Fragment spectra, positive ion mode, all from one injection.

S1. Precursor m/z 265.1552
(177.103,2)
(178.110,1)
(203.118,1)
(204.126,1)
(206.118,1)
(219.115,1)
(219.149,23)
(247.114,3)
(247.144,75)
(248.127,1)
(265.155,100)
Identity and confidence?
Ion formula C14H21N2O3+; adduct and structure open. Estimated probability 1.00. Retention 3.2 min.

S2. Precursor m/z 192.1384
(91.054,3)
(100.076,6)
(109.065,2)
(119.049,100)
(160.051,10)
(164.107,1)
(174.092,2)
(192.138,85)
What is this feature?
Ion formula C12H18NO+; adduct and structure open. Class: Benzene and substituted derivatives. Estimated probability 1.00. Retention 3.0 min.

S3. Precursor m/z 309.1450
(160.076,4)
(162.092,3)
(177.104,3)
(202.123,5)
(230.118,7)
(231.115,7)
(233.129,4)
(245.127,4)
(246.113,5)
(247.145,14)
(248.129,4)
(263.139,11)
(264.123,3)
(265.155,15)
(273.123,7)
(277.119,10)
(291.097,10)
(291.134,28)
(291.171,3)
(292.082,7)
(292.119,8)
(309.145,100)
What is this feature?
Main product ions: 291.134 C15H19N2O4+, 265.155 C14H21N2O3+, 247.145 C14H19N2O2+. Ion formula C15H21N2O5+; adduct and structure open. Estimated probability 1.00. Retention 3.2 min.

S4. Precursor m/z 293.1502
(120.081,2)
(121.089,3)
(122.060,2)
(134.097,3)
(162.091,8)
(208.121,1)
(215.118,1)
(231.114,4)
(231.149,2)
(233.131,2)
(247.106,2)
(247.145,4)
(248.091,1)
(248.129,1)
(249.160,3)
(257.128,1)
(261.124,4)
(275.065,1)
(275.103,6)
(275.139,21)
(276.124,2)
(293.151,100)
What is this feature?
Peaks explained: 276.124 C15H18NO4+, 275.139 C15H19N2O3+, 261.124 C14H17N2O3+, 249.160 C14H21N2O2+, 162.091 C10H12NO+, 134.097 C9H12N+. Ion formula C15H21N2O4+; adduct and structure open. May be an in-source fragment. Estimated probability 1.00. Retention 3.1 min.

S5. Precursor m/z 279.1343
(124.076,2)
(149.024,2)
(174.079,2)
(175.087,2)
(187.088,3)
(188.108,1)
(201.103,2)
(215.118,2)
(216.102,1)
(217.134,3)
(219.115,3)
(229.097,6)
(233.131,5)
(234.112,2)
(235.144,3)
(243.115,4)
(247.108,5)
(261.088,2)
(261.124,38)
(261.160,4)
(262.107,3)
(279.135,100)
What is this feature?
Peaks explained: 262.107 C14H16NO4+, 261.124 C14H17N2O3+, 247.108 C13H15N2O3+, 235.144 C13H19N2O2+, 229.097 C13H13N2O2+, 217.134 C13H17N2O+. Ion formula C14H19N2O4+; adduct and structure open. Estimated probability 0.91. Retention 3.1 min.

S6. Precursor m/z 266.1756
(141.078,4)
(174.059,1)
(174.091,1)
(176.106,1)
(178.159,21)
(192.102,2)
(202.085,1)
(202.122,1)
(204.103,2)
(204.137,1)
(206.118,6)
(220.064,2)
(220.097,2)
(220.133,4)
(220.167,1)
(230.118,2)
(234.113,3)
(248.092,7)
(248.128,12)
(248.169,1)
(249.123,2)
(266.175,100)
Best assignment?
Assigned ions: 206.118 C12H16NO2+, 178.159 C12H20N+. Ion formula C15H24NO3+; adduct and structure open. Estimated probability 0.98. Retention 3.0 min.

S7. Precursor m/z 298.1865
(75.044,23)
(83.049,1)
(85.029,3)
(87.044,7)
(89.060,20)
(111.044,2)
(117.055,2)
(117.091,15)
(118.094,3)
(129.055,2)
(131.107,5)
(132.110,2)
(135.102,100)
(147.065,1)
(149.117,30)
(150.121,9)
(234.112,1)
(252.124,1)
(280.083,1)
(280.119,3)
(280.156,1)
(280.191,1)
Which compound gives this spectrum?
Peaks explained: 149.117 C7H17O3+, 135.102 C6H15O3+. Likely formula C12H24O7 ([M+NH4]+, ion C12H28NO7+). Estimated probability 0.98. Retention 3.2 min.

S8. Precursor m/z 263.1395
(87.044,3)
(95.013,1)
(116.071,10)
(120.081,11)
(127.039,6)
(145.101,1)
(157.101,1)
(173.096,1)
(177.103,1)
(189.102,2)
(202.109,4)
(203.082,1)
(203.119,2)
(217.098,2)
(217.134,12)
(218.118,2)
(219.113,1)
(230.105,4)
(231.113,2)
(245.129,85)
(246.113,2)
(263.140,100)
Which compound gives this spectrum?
Ion formula C14H19N2O3+; adduct and structure open. May be an in-source fragment. Estimated probability 1.00. Retention 3.2 min.

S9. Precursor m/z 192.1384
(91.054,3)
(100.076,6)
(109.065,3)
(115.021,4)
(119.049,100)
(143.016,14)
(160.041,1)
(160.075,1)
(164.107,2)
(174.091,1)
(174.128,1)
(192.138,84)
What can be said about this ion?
Peaks explained: 119.049 C8H7O+, 100.076 C5H10NO+. Ion formula C12H18NO+; adduct and structure open. Class: Benzene and substituted derivatives. Estimated probability 1.00. Retention 3.1 min.

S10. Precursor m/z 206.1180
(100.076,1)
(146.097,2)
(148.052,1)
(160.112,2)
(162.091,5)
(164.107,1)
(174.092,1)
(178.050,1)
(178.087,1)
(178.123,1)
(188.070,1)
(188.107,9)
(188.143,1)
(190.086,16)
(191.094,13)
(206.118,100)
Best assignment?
Ion formula C12H16NO2+; adduct and structure open. Estimated probability 1.00. Retention 3.1 min.

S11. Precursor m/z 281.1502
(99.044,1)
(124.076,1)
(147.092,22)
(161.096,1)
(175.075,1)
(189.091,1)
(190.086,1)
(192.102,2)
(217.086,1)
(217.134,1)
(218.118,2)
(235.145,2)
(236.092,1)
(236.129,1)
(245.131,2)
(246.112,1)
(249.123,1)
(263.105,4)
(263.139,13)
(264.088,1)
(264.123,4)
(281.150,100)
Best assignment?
Fragment formulas: 264.123 C14H18NO4+, 263.139 C14H19N2O3+, 147.092 C9H11N2+. Ion formula C14H21N2O4+; adduct and structure open. Estimated probability 0.94. Retention 3.0 min.

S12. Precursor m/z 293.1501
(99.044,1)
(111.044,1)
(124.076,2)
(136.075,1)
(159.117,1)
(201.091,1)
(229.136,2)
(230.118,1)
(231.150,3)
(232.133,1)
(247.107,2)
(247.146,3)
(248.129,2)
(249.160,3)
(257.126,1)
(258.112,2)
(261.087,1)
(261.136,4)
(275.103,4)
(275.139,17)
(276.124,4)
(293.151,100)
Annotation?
Fragment formulas: 276.124 C15H18NO4+, 275.139 C15H19N2O3+. Ion formula C15H21N2O4+; adduct and structure open. Estimated probability 1.00. Retention 3.0 min.

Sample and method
Source given for the study: environmental samples
MS platform: Q Exactive
Preparation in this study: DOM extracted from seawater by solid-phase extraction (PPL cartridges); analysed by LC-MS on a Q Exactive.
Setting: coral reef
Material: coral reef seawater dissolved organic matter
Extract: solid-phase extraction (PPL)
Method: Q Exactive LC-MS
Study: DOM - Curacao Coral Reef
